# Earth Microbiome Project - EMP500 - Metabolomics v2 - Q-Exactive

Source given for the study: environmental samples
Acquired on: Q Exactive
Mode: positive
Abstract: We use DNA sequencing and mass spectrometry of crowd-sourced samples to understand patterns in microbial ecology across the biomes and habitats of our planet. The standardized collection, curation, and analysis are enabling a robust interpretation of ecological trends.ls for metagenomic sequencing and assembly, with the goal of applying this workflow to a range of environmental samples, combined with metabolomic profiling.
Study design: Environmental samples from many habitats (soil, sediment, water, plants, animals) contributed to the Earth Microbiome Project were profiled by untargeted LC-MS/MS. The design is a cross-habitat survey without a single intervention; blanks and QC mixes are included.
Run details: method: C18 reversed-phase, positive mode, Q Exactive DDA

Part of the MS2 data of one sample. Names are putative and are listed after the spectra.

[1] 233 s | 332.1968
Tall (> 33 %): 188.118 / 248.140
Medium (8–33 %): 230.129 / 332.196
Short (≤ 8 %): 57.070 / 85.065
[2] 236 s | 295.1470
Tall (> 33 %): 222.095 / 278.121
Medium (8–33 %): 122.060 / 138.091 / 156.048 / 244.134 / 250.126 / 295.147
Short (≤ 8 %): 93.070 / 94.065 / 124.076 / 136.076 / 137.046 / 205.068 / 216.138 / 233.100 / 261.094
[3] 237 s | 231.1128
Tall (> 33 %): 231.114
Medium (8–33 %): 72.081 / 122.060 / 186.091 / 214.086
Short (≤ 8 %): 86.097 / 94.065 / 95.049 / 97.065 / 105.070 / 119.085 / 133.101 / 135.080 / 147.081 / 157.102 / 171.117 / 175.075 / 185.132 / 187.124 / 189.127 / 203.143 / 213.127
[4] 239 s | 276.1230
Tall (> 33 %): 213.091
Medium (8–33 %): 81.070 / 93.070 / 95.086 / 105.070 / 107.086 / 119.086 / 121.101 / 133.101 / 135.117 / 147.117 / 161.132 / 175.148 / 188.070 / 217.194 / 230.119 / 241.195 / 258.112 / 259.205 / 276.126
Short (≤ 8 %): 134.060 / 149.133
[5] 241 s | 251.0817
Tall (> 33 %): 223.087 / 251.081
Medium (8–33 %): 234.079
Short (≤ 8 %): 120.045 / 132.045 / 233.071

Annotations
1 (332.1968): Tentative composition C18H26N3O3+. This ion alone may not settle the call.
Peak assignments: m/z 57.070 C4H9+; m/z 85.065 C5H9O+; m/z 188.118 C11H14N3+ loss of C7H12O3; m/z 230.129 C13H16N3O+ loss of C5H10O2; m/z 248.140 C13H18N3O2+ loss of C5H8O; m/z 332.196 precursor
2 (295.1470): Formula only (level 4): ion C15H23N2O2S+; adduct uncertain.
Peak assignments: m/z 94.065 C6H8N+; m/z 122.060 C7H8NO+ loss of C8H15NOS; m/z 124.076 C7H10NO+ loss of C8H13NOS; m/z 136.076 C8H10NO+ loss of C7H13NOS; m/z 138.091 C8H12NO+ loss of C7H11NOS; m/z 156.048 C7H10NOS+ loss of C8H13NO; m/z 222.095 C12H16NOS+ loss of C3H7NO; m/z 244.134 C15H18NO2+ loss of H5NS; m/z 250.126 C14H20NOS+ loss of CH3NO; m/z 278.121 C15H20NO2S+ loss of NH3; m/z 295.147 precursor
3 (231.1128): Likely formula C13H14N2O2 ([M+H]+, ion C13H15N2O2+).
Possible structures for C13H14N2O2 [M+H]+ (probability): 4-amino-2-[(5-amino-2-hydroxyphenyl)methyl]phenol, Nc1ccc(O)c(Cc2cc(N)ccc2O)c1 (0.10); 4,4'-Methylenebis(2-aminophenol), Nc1cc(Cc2ccc(O)c(N)c2)ccc1O (0.06); 4-amino-3-[(2-amino-5-hydroxyphenyl)methyl]phenol, Nc1ccc(O)cc1Cc1cc(O)ccc1N (0.04); 2-amino-5-[(4-amino-3-hydroxyphenyl)methyl]phenol, Nc1ccc(Cc2ccc(N)c(O)c2)cc1O (0.04); none of these (0.76)
Peak assignments: m/z 72.081 C4H10N+ loss of C9H5NO2; m/z 94.065 C6H8N+ loss of C7H7NO2; m/z 95.049 C6H7O+ loss of C7H8N2O; m/z 97.065 C6H9O+ loss of C7H6N2O; m/z 105.070 C8H9+ loss of C5H6N2O2; m/z 119.085 C9H11+ loss of C4H4N2O2; m/z 122.060 C7H8NO+ loss of C6H7NO; m/z 133.101 C10H13+ loss of C3H2N2O2; m/z 135.080 C9H11O+ loss of C4H4N2O; m/z 147.081 C10H11O+ loss of C3H4N2O; m/z 157.102 C12H13+ loss of CH2N2O2; m/z 175.075 C11H11O2+ loss of C2H4N2; m/z 186.091 C12H12NO+ loss of CH3NO; m/z 214.086 C13H12NO2+ loss of NH3; m/z 231.114 precursor
4 (276.1230): Tentative composition C15H18NO4+.
Peak assignments: m/z 81.070 C6H9+ loss of C9H9NO4; m/z 93.070 C7H9+ loss of C8H9NO4; m/z 95.086 C7H11+ loss of C8H7NO4; m/z 105.070 C8H9+ loss of C7H9NO4; m/z 107.086 C8H11+ loss of C7H7NO4; m/z 119.086 C9H11+ loss of C6H7NO4; m/z 121.101 C9H13+ loss of C6H5NO4; m/z 133.101 C10H13+ loss of C5H5NO4; m/z 134.060 C8H8NO+ loss of C7H10O3; m/z 135.117 C10H15+ loss of C5H3NO4; m/z 147.117 C11H15+ loss of C4H3NO4; m/z 161.132 C12H17+ loss of C3HNO4; m/z 188.070 C11H10NO2+ loss of C4H8O2; m/z 213.091 C14H13O2+ loss of CH5NO2; m/z 230.119 C14H16NO2+ loss of CH2O2; m/z 258.112 C15H16NO3+ loss of H2O; m/z 276.126 precursor
5 (251.0817): Likely formula C15H10N2O2 ([M+H]+, ion C15H11N2O2+).
Possible structures for C15H10N2O2 [M+H]+ (probability): 5-hydroxy-10H-indolo[3,2-b]quinolin-11-one, O=c1c2ccccc2n(O)c2c1[nH]c1ccccc12 (0.41); O=c1c2ccccc2[nH]c2c1[nH]c1ccc(O)cc12 (in silico) (0.04); none of these (0.55)
Peak assignments: m/z 223.087 C14H11N2O+ loss of CO; m/z 234.079 C15H10N2O+•; m/z 251.081 precursor
